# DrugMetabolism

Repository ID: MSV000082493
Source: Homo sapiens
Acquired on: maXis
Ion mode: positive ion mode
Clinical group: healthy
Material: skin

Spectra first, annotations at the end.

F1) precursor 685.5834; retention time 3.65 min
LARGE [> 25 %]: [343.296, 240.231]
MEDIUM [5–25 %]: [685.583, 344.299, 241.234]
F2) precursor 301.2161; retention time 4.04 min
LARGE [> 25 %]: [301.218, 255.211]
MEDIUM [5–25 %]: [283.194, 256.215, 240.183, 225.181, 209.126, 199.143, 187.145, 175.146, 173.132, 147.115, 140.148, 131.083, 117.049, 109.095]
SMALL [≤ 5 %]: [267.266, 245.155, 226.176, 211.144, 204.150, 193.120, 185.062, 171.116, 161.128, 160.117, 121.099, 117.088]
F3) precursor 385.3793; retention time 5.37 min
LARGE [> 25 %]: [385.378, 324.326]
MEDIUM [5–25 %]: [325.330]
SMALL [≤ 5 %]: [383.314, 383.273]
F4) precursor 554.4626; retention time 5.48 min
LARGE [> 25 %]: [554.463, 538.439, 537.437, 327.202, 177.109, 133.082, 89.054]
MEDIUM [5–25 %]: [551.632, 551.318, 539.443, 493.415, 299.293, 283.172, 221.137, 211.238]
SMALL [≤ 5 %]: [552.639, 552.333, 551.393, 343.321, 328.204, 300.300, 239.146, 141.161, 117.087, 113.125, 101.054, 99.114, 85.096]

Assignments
F1 (685.5834): Ion formula C38H77N4O6+; adduct and structure open.
Fragment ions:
  685.583 C38H77N4O6+ precursor
  240.231 C15H30NO+
F2 (301.2161): Ion formula C20H29O2+; adduct and structure open.
Fragment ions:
  301.218 C20H29O2+ precursor
  255.211 C19H27+ (CH2O2 lost)
  245.155 C16H21O2+ (C4H8 lost)
  193.120 C12H17O2+ (C8H12 lost)
  187.145 C14H19+ (C6H10O2 lost)
  175.146 C13H19+ (C7H10O2 lost)
  173.132 C13H17+ (C7H12O2 lost)
  171.116 C13H15+ (C7H14O2 lost)
  147.115 C11H15+ (C9H14O2 lost)
  131.083 C10H11+ (C10H18O2 lost)
F3 (385.3793): Likely formula C23H48N2O2 ([M+H]+, ion C23H49N2O2+).
Ranked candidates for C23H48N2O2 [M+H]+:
  N,N-dimethyl-3-(octadecanoylamino)propan-1-amine oxide, CCCCCCCCCCCCCCCCCC(=O)NCCC[N+](C)(C)[O-] (21%)
  none of these (79%)
Fragment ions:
  385.378 C23H49N2O2+ precursor
  324.326 C21H42NO+ (C2H7NO lost)
F4 (554.4626): Ion formula C29H64NO8+; adduct and structure open. This ion alone may not settle the call.
Fragment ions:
  554.463 C29H64NO8+ precursor
  537.437 C29H61O8+ (NH3 lost)
  327.202 C14H31O8+
  299.293 C19H39O2+
  283.172 C12H27O7+
  239.146 C10H23O6+
